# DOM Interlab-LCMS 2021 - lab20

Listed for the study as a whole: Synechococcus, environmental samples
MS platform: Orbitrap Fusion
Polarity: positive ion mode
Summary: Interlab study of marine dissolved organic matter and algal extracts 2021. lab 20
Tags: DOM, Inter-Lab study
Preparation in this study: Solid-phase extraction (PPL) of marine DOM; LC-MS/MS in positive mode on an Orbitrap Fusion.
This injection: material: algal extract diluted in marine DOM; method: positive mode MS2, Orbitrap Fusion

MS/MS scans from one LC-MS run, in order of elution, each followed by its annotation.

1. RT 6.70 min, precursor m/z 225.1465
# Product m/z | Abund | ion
225.146 | 0.37 | C13H21O3+ (precursor)
207.136 | 0.31 | C13H19O2+ loss of H2O
193.120 | 1.00 | C12H17O2+ loss of CH4O
193.084 | 0.14 | 
179.141 | 0.12 | C12H19O+ loss of CH2O2
179.105 | 0.12 | C11H15O2+ loss of C2H6O
175.110 | 0.25 | C12H15O+ loss of CH6O2
165.126 | 0.65 | C11H17O+ loss of C2H4O2
165.089 | 0.38 | C10H13O2+ loss of C3H8O
161.131 | 0.19 | C12H17+ loss of CH2O2 + H2O
151.110 | 0.14 | C10H15O+ loss of C3H6O2
151.074 | 0.34 | C9H11O2+ loss of C4H10O
149.131 | 0.13 | C11H17+ loss of C2H4O3
149.095 | 0.18 | C10H13O+ loss of C3H8O2
147.115 | 0.62 | C11H15+ loss of C2H6O3
147.079 | 0.25 | C10H11O+ loss of C3H10O2
137.095 | 0.77 | C9H13O+ loss of C4H8O2
133.100 | 0.25 | C10H13+ loss of C3H8O3
133.063 | 0.10 | 
123.079 | 0.27 | C8H11O+
121.100 | 0.22 | C9H13+
121.064 | 0.12 | C8H9O+
Interpretation: Ion formula C13H21O3+; adduct and structure open. Confidence 1.00.

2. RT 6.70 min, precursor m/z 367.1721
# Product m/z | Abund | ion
367.170 | 1.00 | C19H27O7+ (precursor)
349.160 | 0.33 | C19H25O6+ loss of H2O
335.144 | 0.32 | 
321.165 | 0.21 | C18H25O5+ loss of CH2O2
317.135 | 0.36 | C18H21O5+ loss of CH6O2
307.150 | 0.27 | C17H23O5+ loss of C2H4O2
303.156 | 0.19 | C18H23O4+ loss of CH2O2 + H2O
303.120 | 0.19 | C17H19O5+ loss of C2H8O2
293.135 | 0.20 | C16H21O5+ loss of C3H6O2
289.140 | 0.41 | C17H21O4+ loss of C2H6O3
275.125 | 0.30 | C16H19O4+ loss of C3H8O3
271.130 | 0.24 | C17H19O3+ loss of C2H8O4
261.146 | 0.21 | C16H21O3+
257.115 | 0.28 | C16H17O3+
247.130 | 0.26 | C15H19O3+
243.135 | 0.23 | C16H19O2+
243.099 | 0.21 | 
233.115 | 0.18 | C14H17O3+
229.120 | 0.33 | C15H17O2+
229.083 | 0.18 | 
215.104 | 0.23 | C14H15O2+
187.110 | 0.21 | C13H15O+
Interpretation: Ion C19H27O7+, likely [M+H]+ of C19H26O7; structure open. Confidence 0.94.

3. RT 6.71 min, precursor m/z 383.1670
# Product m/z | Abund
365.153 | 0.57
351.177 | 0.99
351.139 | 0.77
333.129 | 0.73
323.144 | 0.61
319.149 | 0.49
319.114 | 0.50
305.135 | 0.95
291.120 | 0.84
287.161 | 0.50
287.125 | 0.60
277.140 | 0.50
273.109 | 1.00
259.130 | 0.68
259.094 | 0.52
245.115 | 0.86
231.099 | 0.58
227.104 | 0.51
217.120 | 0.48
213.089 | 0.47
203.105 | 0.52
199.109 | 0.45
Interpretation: Unassigned.

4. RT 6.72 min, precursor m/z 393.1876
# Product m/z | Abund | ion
393.185 | 1.00 | C21H29O7+ (precursor)
375.177 | 0.38 | C21H27O6+ loss of H2O
375.141 | 0.19 | 
361.161 | 0.29 | C20H25O6+ loss of CH4O
361.123 | 0.21 | 
347.182 | 0.20 | C20H27O5+ loss of CH2O2
343.151 | 0.30 | C20H23O5+ loss of CH6O2
333.166 | 0.25 | C19H25O5+ loss of C2H4O2
333.129 | 0.18 | C18H21O6+ loss of C3H8O
329.171 | 0.19 | C20H25O4+ loss of CH2O2 + H2O
325.140 | 0.15 | C20H21O4+ loss of CH8O3
315.156 | 0.41 | C19H23O4+ loss of C2H6O3
315.120 | 0.22 | C18H19O5+ loss of C3H10O2
301.141 | 0.21 | C18H21O4+ loss of C3H8O3
297.146 | 0.23 | C19H21O3+ loss of C2H8O4
287.161 | 0.18 | C18H23O3+
287.125 | 0.16 | C17H19O4+
283.130 | 0.21 | C18H19O3+
269.150 | 0.20 | C18H21O2+
269.114 | 0.16 | 
255.135 | 0.21 | C17H19O2+
227.104 | 0.16 | C15H15O2+
Interpretation: Ion C21H29O7+, likely [M+H]+ of C21H28O7; structure open. Confidence 0.78.

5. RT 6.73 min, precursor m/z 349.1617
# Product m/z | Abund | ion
349.160 | 1.00 | C19H25O6+ (precursor)
331.186 | 0.20 | 
331.150 | 0.27 | C19H23O5+ loss of H2O
317.134 | 0.20 | C18H21O5+ loss of CH4O
303.156 | 0.23 | C18H23O4+ loss of CH2O2
299.125 | 0.14 | C18H19O4+ loss of CH6O2
289.140 | 0.27 | C17H21O4+ loss of C2H4O2
285.146 | 0.19 | C18H21O3+ loss of CH2O2 + H2O
271.166 | 0.13 | C18H23O2+ loss of CH2O4
271.130 | 0.27 | C17H19O3+ loss of C2H6O3
257.151 | 0.15 | C17H21O2+ loss of C2H4O4
257.114 | 0.16 | C16H17O3+ loss of C3H8O3
253.119 | 0.13 | C17H17O2+ loss of C2H8O4
243.135 | 0.24 | C16H19O2+
229.120 | 0.26 | C15H17O2+
229.083 | 0.12 | C14H13O3+
225.125 | 0.13 | C16H17O+
215.104 | 0.16 | C14H15O2+
211.110 | 0.12 | C15H15O+
201.125 | 0.12 | C14H17O+
187.110 | 0.12 | C13H15O+
173.094 | 0.11 | C12H13O+
Interpretation: Ion formula C19H25O6+; adduct and structure open. Confidence 1.00.

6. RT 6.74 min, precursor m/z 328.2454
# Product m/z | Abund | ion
328.245 | 1.00 | C18H34NO4+ (precursor)
311.219 | 0.11 | C18H31O4+ loss of NH3
310.235 | 0.03 | C18H32NO3+ loss of H2O
176.126 | 0.37 | C8H18NO3+
158.116 | 0.67 | C8H16NO2+
141.090 | 0.07 | C8H13O2+
Interpretation: Ion formula C18H34NO4+; adduct and structure open. Confidence 1.00.

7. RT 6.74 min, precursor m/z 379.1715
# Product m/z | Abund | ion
379.170 | 1.00 | C20H27O7+ (precursor)
361.197 | 0.07 | 
361.161 | 0.13 | C20H25O6+ loss of H2O
347.145 | 0.13 | C19H23O6+ loss of CH4O
343.150 | 0.06 | C20H23O5+ loss of 2 H2O
333.166 | 0.08 | C19H25O5+ loss of CH2O2
329.135 | 0.14 | C19H21O5+ loss of CH6O2
319.150 | 0.11 | C18H23O5+ loss of C2H4O2
315.155 | 0.06 | C19H23O4+ loss of CH2O2 + H2O
305.135 | 0.07 | C17H21O5+ loss of C3H6O2
301.140 | 0.17 | C18H21O4+ loss of C2H6O3
287.161 | 0.06 | C18H23O3+ loss of C2H4O4
287.125 | 0.09 | C17H19O4+ loss of C3H8O3
283.130 | 0.08 | C18H19O3+ loss of C2H8O4
273.146 | 0.10 | C17H21O3+
269.115 | 0.07 | C17H17O3+
259.130 | 0.09 | C16H19O3+
255.135 | 0.09 | C17H19O2+
241.120 | 0.10 | C16H17O2+
227.104 | 0.07 | C15H15O2+
213.125 | 0.07 | C15H17O+
199.110 | 0.07 | C14H15O+
Interpretation: Ion formula C20H27O7+; adduct and structure open. Confidence 1.00.

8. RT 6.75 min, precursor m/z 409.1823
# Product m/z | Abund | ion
409.180 | 1.00 | C21H29O8+ (precursor)
391.172 | 0.26 | C21H27O7+ loss of H2O
377.155 | 0.28 | C20H25O7+ loss of CH4O
373.160 | 0.14 | C21H25O6+ loss of 2 H2O
363.176 | 0.14 | C20H27O6+ loss of CH2O2
359.145 | 0.32 | C20H23O6+ loss of CH6O2
349.160 | 0.19 | C19H25O6+ loss of C2H4O2
345.166 | 0.17 | C20H25O5+ loss of CH2O2 + H2O
345.130 | 0.13 | C19H21O6+ loss of C2H8O2
331.151 | 0.37 | C19H23O5+ loss of C2H6O3
317.135 | 0.25 | C18H21O5+ loss of C3H8O3
313.140 | 0.27 | C19H21O4+ loss of C2H8O4
303.156 | 0.17 | C18H23O4+
299.125 | 0.25 | C18H19O4+
289.141 | 0.15 | C17H21O4+
285.146 | 0.20 | C18H21O3+
285.109 | 0.13 | 
271.130 | 0.28 | C17H19O3+
257.114 | 0.18 | C16H17O3+
253.120 | 0.13 | 
243.136 | 0.15 | C16H19O2+
229.120 | 0.14 | C15H17O2+
Interpretation: Ion C21H29O8+, likely [M+H]+ of C21H28O8; structure open. Confidence 0.95.

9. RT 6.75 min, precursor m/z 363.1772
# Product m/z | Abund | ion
363.174 | 1.00 | C20H27O6+ (precursor)
345.166 | 0.31 | C20H25O5+ loss of H2O
331.150 | 0.18 | C19H23O5+ loss of CH4O
331.113 | 0.09 | 
327.156 | 0.13 | C20H23O4+ loss of 2 H2O
317.171 | 0.18 | C19H25O4+ loss of CH2O2
313.140 | 0.12 | C19H21O4+ loss of CH6O2
303.156 | 0.20 | C18H23O4+ loss of C2H4O2
303.119 | 0.10 | C17H19O5+ loss of C3H8O
299.161 | 0.15 | C19H23O3+ loss of CH2O2 + H2O
285.146 | 0.24 | C18H21O3+ loss of C2H6O3
271.166 | 0.12 | C18H23O2+ loss of C2H4O4
271.130 | 0.16 | C17H19O3+ loss of C3H8O3
267.135 | 0.11 | C18H19O2+ loss of C2H8O4
257.151 | 0.15 | C17H21O2+
257.115 | 0.11 | C16H17O3+
243.135 | 0.14 | C16H19O2+
243.099 | 0.10 | C15H15O3+
239.140 | 0.12 | C17H19O+
229.120 | 0.11 | C15H17O2+
225.125 | 0.12 | C16H17O+
215.104 | 0.11 | C14H15O2+
Interpretation: Ion formula C20H27O6+; adduct and structure open. Confidence 1.00.

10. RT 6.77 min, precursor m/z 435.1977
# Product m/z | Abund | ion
435.195 | 1.00 | C23H31O8+ (precursor)
417.223 | 0.08 | 
417.187 | 0.21 | C23H29O7+ loss of H2O
417.151 | 0.09 | 
403.172 | 0.16 | C22H27O7+ loss of CH4O
403.135 | 0.10 | 
399.177 | 0.10 | C23H27O6+ loss of 2 H2O
389.191 | 0.08 | C22H29O6+ loss of CH2O2
385.160 | 0.14 | C22H25O6+ loss of CH6O2
375.176 | 0.08 | C21H27O6+ loss of C2H4O2
375.140 | 0.07 | C20H23O7+ loss of C3H8O
371.182 | 0.07 | C22H27O5+ loss of CH2O2 + H2O
357.166 | 0.16 | C21H25O5+ loss of C2H6O3
343.151 | 0.10 | C20H23O5+ loss of C3H8O3
339.156 | 0.10 | C21H23O4+ loss of C2H8O4
329.171 | 0.08 | C20H25O4+
325.141 | 0.08 | C20H21O4+
315.156 | 0.08 | C19H23O4+
311.161 | 0.08 | C20H23O3+
297.145 | 0.07 | C19H21O3+
283.131 | 0.07 | C18H19O3+
269.151 | 0.07 | C18H21O2+
Interpretation: Ion C23H31O8+, likely [M+H]+ of C23H30O8; structure open. Confidence 0.89.

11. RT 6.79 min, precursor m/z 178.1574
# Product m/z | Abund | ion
178.157 | 1.00 | C12H20N+ (precursor)
176.142 | 0.09 | 
162.126 | 0.15 | C11H16N+ loss of CH4
160.110 | 0.01 | 
149.118 | 0.01 | 
148.111 | 0.01 | C10H14N+ loss of C2H6
137.078 | 0.02 | 
136.111 | 0.02 | C9H14N+ loss of C3H6
136.074 | 0.01 | 
134.095 | 0.02 | C9H12N+ loss of C3H8
133.100 | 0.17 | C10H13+ loss of C2H7N
120.080 | 0.03 | C8H10N+ loss of C4H10
Interpretation: Ion C12H20N+, likely [M+H]+ of C12H19N; structure open. Likely class: Benzene and substituted derivatives. Confidence 0.98.
Possible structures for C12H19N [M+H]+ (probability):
2,6-Diisopropylaniline, CC(C)c1cccc(C(C)C)c1N (0.31)
something else (0.69)

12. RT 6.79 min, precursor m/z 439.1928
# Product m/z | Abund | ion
439.190 | 1.00 | C22H31O9+ (precursor)
421.182 | 0.25 | C22H29O8+ loss of H2O
407.166 | 0.33 | C21H27O8+ loss of CH4O
403.171 | 0.18 | C22H27O7+ loss of 2 H2O
389.156 | 0.38 | C21H25O7+ loss of CH6O2
379.170 | 0.20 | C20H27O7+ loss of C2H4O2
375.139 | 0.19 | 
371.145 | 0.18 | C21H23O6+ loss of CH8O3
361.160 | 0.30 | C20H25O6+ loss of C2H6O3
347.145 | 0.26 | C19H23O6+ loss of C3H8O3
343.150 | 0.32 | C20H23O5+ loss of C2H8O4
329.135 | 0.34 | C19H21O5+
315.155 | 0.19 | C19H23O4+
315.119 | 0.18 | 
311.125 | 0.16 | C19H19O4+
301.140 | 0.23 | C18H21O4+
287.125 | 0.23 | C17H19O4+
283.129 | 0.21 | 
269.114 | 0.16 | 
259.130 | 0.18 | C16H19O3+
255.135 | 0.15 | C17H19O2+
241.120 | 0.18 | C16H17O2+
Interpretation: Ion C22H31O9+, likely [M+H]+ of C22H30O9; structure open. Confidence 0.84.

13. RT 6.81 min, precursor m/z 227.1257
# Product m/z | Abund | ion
227.125 | 0.06 | C12H19O4+ (precursor)
213.110 | 0.35 | C11H17O4+ loss of CH2
209.151 | 0.04 | 
195.099 | 1.00 | C11H15O3+ loss of CH4O
177.089 | 0.16 | C11H13O2+ loss of CH6O2
167.105 | 0.94 | C10H15O2+ loss of C2H4O2
167.069 | 0.03 | 
159.079 | 0.03 | 
153.089 | 0.81 | C9H13O2+ loss of C3H6O2
151.110 | 0.04 | 
151.074 | 0.04 | 
149.095 | 0.59 | C10H13O+ loss of C2H6O3
139.110 | 0.36 | C9H15O+ loss of C3H4O3
135.079 | 0.08 | C9H11O+ loss of C3H8O3
133.100 | 0.15 | C10H13+ loss of C2H6O4
131.084 | 0.75 | C10H11+ loss of C2H8O4
125.095 | 0.62 | C8H13O+
125.058 | 0.16 | C7H9O2+
123.079 | 0.08 | C8H11O+
121.100 | 0.37 | C9H13+
Interpretation: Ion formula C12H19O4+; adduct and structure open. Confidence 1.00.

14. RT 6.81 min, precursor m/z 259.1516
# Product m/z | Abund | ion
241.119 | 0.05 | 
227.125 | 0.15 | C12H19O4+ loss of CH4O
213.110 | 0.88 | C11H17O4+ loss of C2H6O
199.109 | 0.11 | 
199.073 | 0.05 | 
195.099 | 1.00 | C11H15O3+ loss of C2H8O2
185.131 | 0.05 | 
185.094 | 0.05 | 
181.120 | 0.25 | C11H17O2+ loss of C2H6O3
177.089 | 0.20 | C11H13O2+ loss of C2H10O3
171.115 | 0.06 | 
167.105 | 0.60 | C10H15O2+ loss of C3H8O3
157.099 | 0.08 | C12H13+
153.089 | 0.78 | C9H13O2+
149.095 | 0.72 | C10H13O+
143.084 | 0.05 | C11H11+
139.110 | 0.30 | C9H15O+
135.079 | 0.05 | C9H11O+
133.100 | 0.18 | C10H13+
131.084 | 0.66 | C10H11+
125.095 | 0.40 | C8H13O+
121.100 | 0.36 | C9H13+
Interpretation: Ion C13H23O5+, likely [M+H]+ of C13H22O5; structure open. Confidence 0.98.

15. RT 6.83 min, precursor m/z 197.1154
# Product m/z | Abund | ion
197.115 | 0.41 | C11H17O3+ (precursor)
179.105 | 0.10 | C11H15O2+ loss of H2O
169.120 | 1.00 | C10H17O2+ loss of CO
165.089 | 0.15 | C10H13O2+ loss of CH4O
155.105 | 0.03 | 
151.110 | 0.18 | C10H15O+ loss of CH2O2
147.079 | 0.05 | C10H11O+ loss of CH6O2
137.095 | 0.38 | C9H13O+ loss of C2H4O2
137.058 | 0.03 | 
133.100 | 0.07 | C10H13+ loss of CH2O2 + H2O
123.116 | 0.05 | C9H15+ loss of C2H2O3
123.079 | 0.11 | C8H11O+ loss of C3H6O2
Interpretation: Ion formula C11H17O3+; adduct and structure open. Confidence 0.99.

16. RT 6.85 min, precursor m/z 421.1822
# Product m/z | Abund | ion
421.180 | 1.00 | C22H29O8+ (precursor)
403.207 | 0.08 | 
403.171 | 0.15 | C22H27O7+ loss of H2O
389.156 | 0.16 | C21H25O7+ loss of CH4O
385.196 | 0.06 | 
385.162 | 0.06 | C22H25O6+ loss of 2 H2O
375.177 | 0.09 | C21H27O6+ loss of CH2O2
371.182 | 0.07 | 
371.145 | 0.13 | C21H23O6+ loss of CH6O2
361.160 | 0.12 | C20H25O6+ loss of C2H4O2
357.166 | 0.07 | C21H25O5+ loss of CH2O2 + H2O
343.150 | 0.16 | C20H23O5+ loss of C2H6O3
329.134 | 0.10 | C19H21O5+ loss of C3H8O3
325.140 | 0.09 | C20H21O4+ loss of C2H8O4
315.156 | 0.09 | C19H23O4+
311.124 | 0.10 | C19H19O4+
301.140 | 0.07 | C18H21O4+
297.145 | 0.08 | C19H21O3+
283.130 | 0.10 | C18H19O3+
269.115 | 0.07 | C17H17O3+
241.119 | 0.07 | C16H17O2+
173.131 | 0.06 | C13H17+
Interpretation: Ion formula C22H29O8+; adduct and structure open. Confidence 1.00.

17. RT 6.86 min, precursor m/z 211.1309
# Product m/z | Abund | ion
211.131 | 0.07 | C12H19O3+ (precursor)
193.120 | 0.04 | 
179.105 | 0.23 | C11H15O2+ loss of CH4O
161.094 | 0.06 | C11H13O+ loss of CH6O2
151.110 | 0.43 | C10H15O+ loss of C2H4O2
151.074 | 0.05 | C9H11O2+ loss of C3H8O
137.095 | 1.00 | C9H13O+ loss of C3H6O2
137.058 | 0.03 | 
133.100 | 0.16 | C10H13+ loss of C2H6O3
123.116 | 0.06 | C9H15+ loss of C3H4O3
123.079 | 0.04 | C8H11O+ loss of C4H8O2
Interpretation: Ion formula C12H19O3+; adduct and structure open. Confidence 1.00.

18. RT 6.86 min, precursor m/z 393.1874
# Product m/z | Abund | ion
393.185 | 1.00 | C21H29O7+ (precursor)
375.177 | 0.31 | C21H27O6+ loss of H2O
361.160 | 0.26 | C20H25O6+ loss of CH4O
361.123 | 0.16 | 
357.166 | 0.14 | C21H25O5+ loss of 2 H2O
347.182 | 0.14 | C20H27O5+ loss of CH2O2
343.150 | 0.28 | C20H23O5+ loss of CH6O2
333.166 | 0.18 | C19H25O5+ loss of C2H4O2
329.171 | 0.17 | C20H25O4+ loss of CH2O2 + H2O
315.155 | 0.31 | C19H23O4+ loss of C2H6O3
315.120 | 0.16 | C18H19O5+ loss of C3H10O2
301.140 | 0.22 | C18H21O4+ loss of C3H8O3
297.145 | 0.18 | C19H21O3+ loss of C2H8O4
287.161 | 0.13 | C18H23O3+
283.130 | 0.15 | C18H19O3+
273.146 | 0.15 | C17H21O3+
273.109 | 0.13 | C16H17O4+
269.151 | 0.15 | C18H21O2+
269.115 | 0.12 | 
255.135 | 0.21 | C17H19O2+
255.099 | 0.12 | 
241.120 | 0.13 | C16H17O2+
Interpretation: Ion C21H29O7+, likely [M+H]+ of C21H28O7; structure open. Confidence 0.78.

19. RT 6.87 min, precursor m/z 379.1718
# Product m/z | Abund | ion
379.170 | 1.00 | C20H27O7+ (precursor)
361.197 | 0.12 | 
361.161 | 0.21 | C20H25O6+ loss of H2O
347.145 | 0.22 | C19H23O6+ loss of CH4O
333.166 | 0.14 | C19H25O5+ loss of CH2O2
329.171 | 0.13 | 
329.135 | 0.18 | C19H21O5+ loss of CH6O2
319.150 | 0.20 | C18H23O5+ loss of C2H4O2
315.156 | 0.12 | C19H23O4+ loss of CH2O2 + H2O
305.135 | 0.10 | C17H21O5+ loss of C3H6O2
301.176 | 0.10 | C19H25O3+ loss of CH2O4
301.140 | 0.26 | C18H21O4+ loss of C2H6O3
287.125 | 0.18 | C17H19O4+ loss of C3H8O3
283.130 | 0.12 | C18H19O3+ loss of C2H8O4
273.146 | 0.14 | C17H21O3+
269.114 | 0.13 | C17H17O3+
259.130 | 0.18 | C16H19O3+
255.135 | 0.12 | C17H19O2+
245.115 | 0.11 | C15H17O3+
241.120 | 0.17 | C16H17O2+
227.104 | 0.11 | C15H15O2+
213.125 | 0.12 | C15H17O+
Interpretation: Ion formula C20H27O7+; adduct and structure open. Confidence 1.00.

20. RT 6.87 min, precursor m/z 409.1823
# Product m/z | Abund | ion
409.180 | 1.00 | C21H29O8+ (precursor)
391.265 | 0.15 | 
391.171 | 0.30 | C21H27O7+ loss of H2O
377.155 | 0.32 | C20H25O7+ loss of CH4O
373.160 | 0.14 | C21H25O6+ loss of 2 H2O
363.176 | 0.15 | C20H27O6+ loss of CH2O2
359.145 | 0.27 | C20H23O6+ loss of CH6O2
349.161 | 0.22 | C19H25O6+ loss of C2H4O2
345.166 | 0.14 | C20H25O5+ loss of CH2O2 + H2O
335.145 | 0.15 | C18H23O6+ loss of C3H6O2
331.151 | 0.35 | C19H23O5+ loss of C2H6O3
317.135 | 0.26 | C18H21O5+ loss of C3H8O3
313.140 | 0.24 | C19H21O4+ loss of C2H8O4
303.155 | 0.16 | C18H23O4+
299.125 | 0.24 | C18H19O4+
289.141 | 0.16 | C17H21O4+
285.146 | 0.21 | C18H21O3+
271.130 | 0.25 | C17H19O3+
257.115 | 0.15 | C16H17O3+
253.120 | 0.17 | 
243.136 | 0.17 | C16H19O2+
229.120 | 0.17 | C15H17O2+
Interpretation: Ion C21H29O8+, likely [M+H]+ of C21H28O8; structure open. Confidence 0.96.

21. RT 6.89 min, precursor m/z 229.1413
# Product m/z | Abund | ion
215.125 | 1.00 | C11H19O4+ loss of CH2
197.115 | 0.07 | C11H17O3+ loss of CH4O
179.105 | 0.30 | C11H15O2+ loss of CH6O2
169.120 | 0.04 | 
161.094 | 0.37 | C11H13O+ loss of CH8O3
151.110 | 0.56 | C10H15O+ loss of C2H6O3
143.084 | 0.10 | C11H11+ loss of CH10O4
133.100 | 0.33 | C10H13+ loss of C2H8O4
131.084 | 0.03 | 
Interpretation: Ion C12H21O4+, likely [M+H]+ of C12H20O4; structure open. Confidence 0.96.

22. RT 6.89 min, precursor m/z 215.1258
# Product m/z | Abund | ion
215.125 | 1.00 | C11H19O4+ (precursor)
197.115 | 0.10 | C11H17O3+ loss of H2O
179.105 | 0.14 | C11H15O2+ loss of 2 H2O
169.120 | 0.04 | C10H17O2+ loss of CH2O2
161.094 | 0.36 | C11H13O+ loss of 3 H2O
151.110 | 0.66 | C10H15O+ loss of CH2O2 + H2O
143.084 | 0.11 | C11H11+ loss of H8O4
133.100 | 0.42 | C10H13+ loss of CH6O4
131.084 | 0.03 | C10H11+ loss of CH8O4
128.061 | 0.02 | 
Interpretation: Ion formula C11H19O4+; adduct and structure open. Confidence 1.00.

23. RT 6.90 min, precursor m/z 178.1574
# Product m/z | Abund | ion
178.157 | 1.00 | C12H20N+ (precursor)
176.141 | 0.09 | 
163.134 | 0.01 | 
162.126 | 0.15 | C11H16N+ loss of CH4
160.082 | 0.01 | 
149.119 | 0.01 | 
148.111 | 0.01 | C10H14N+ loss of C2H6
137.077 | 0.02 | 
136.111 | 0.02 | C9H14N+ loss of C3H6
136.074 | 0.01 | 
134.095 | 0.02 | C9H12N+ loss of C3H8
133.100 | 0.17 | C10H13+ loss of C2H7N
132.087 | 0.01 | 
120.080 | 0.02 | C8H10N+ loss of C4H10
Interpretation: Ion C12H20N+, likely [M+H]+ of C12H19N; structure open. Likely class: Benzene and substituted derivatives. Confidence 0.98.
Possible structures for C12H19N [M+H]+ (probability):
2,6-Diisopropylaniline, CC(C)c1cccc(C(C)C)c1N (0.31)
something else (0.69)

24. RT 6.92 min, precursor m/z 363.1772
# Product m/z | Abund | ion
363.175 | 1.00 | C20H27O6+ (precursor)
345.166 | 0.35 | C20H25O5+ loss of H2O
331.150 | 0.30 | C19H23O5+ loss of CH4O
317.171 | 0.21 | C19H25O4+ loss of CH2O2
313.140 | 0.18 | C19H21O4+ loss of CH6O2
303.156 | 0.26 | C18H23O4+ loss of C2H4O2
303.120 | 0.16 | C17H19O5+ loss of C3H8O
299.161 | 0.20 | C19H23O3+ loss of CH2O2 + H2O
285.145 | 0.28 | C18H21O3+ loss of C2H6O3
285.110 | 0.15 | C17H17O4+ loss of C3H10O2
271.130 | 0.19 | C17H19O3+ loss of C3H8O3
267.135 | 0.15 | C18H19O2+ loss of C2H8O4
257.151 | 0.20 | C17H21O2+
257.115 | 0.14 | C16H17O3+
253.120 | 0.12 | C17H17O2+
243.135 | 0.18 | C16H19O2+
243.099 | 0.15 | C15H15O3+
239.141 | 0.13 | C17H19O+
229.120 | 0.15 | C15H17O2+
225.125 | 0.13 | C16H17O+
215.104 | 0.14 | C14H15O2+
211.110 | 0.13 | C15H15O+
Interpretation: Ion formula C20H27O6+; adduct and structure open. Confidence 1.00.

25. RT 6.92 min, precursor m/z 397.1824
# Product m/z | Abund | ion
397.181 | 0.92 | C20H29O8+ (precursor)
379.170 | 0.54 | 
365.155 | 0.68 | C19H25O7+ loss of CH4O
347.145 | 0.85 | C19H23O6+ loss of CH6O2
337.159 | 0.60 | 
333.129 | 0.47 | C18H21O6+ loss of C2H8O2
329.135 | 0.50 | C19H21O5+ loss of CH8O3
319.150 | 0.99 | C18H23O5+ loss of C2H6O3
319.115 | 0.44 | C17H19O6+ loss of C3H10O2
305.134 | 0.69 | C17H21O5+ loss of C3H8O3
301.140 | 0.67 | C18H21O4+ loss of C2H8O4
287.125 | 1.00 | C17H19O4+
273.145 | 0.54 | C17H21O3+
273.110 | 0.47 | 
259.130 | 0.69 | C16H19O3+
245.115 | 0.60 | C15H17O3+
241.120 | 0.60 | 
231.136 | 0.43 | C15H19O2+
231.099 | 0.53 | C14H15O3+
227.104 | 0.58 | 
217.120 | 0.53 | C14H17O2+
203.105 | 0.50 | C13H15O2+
Interpretation: Ion C20H29O8+, likely [M+H]+ of C20H28O8; structure open. Confidence 0.97.
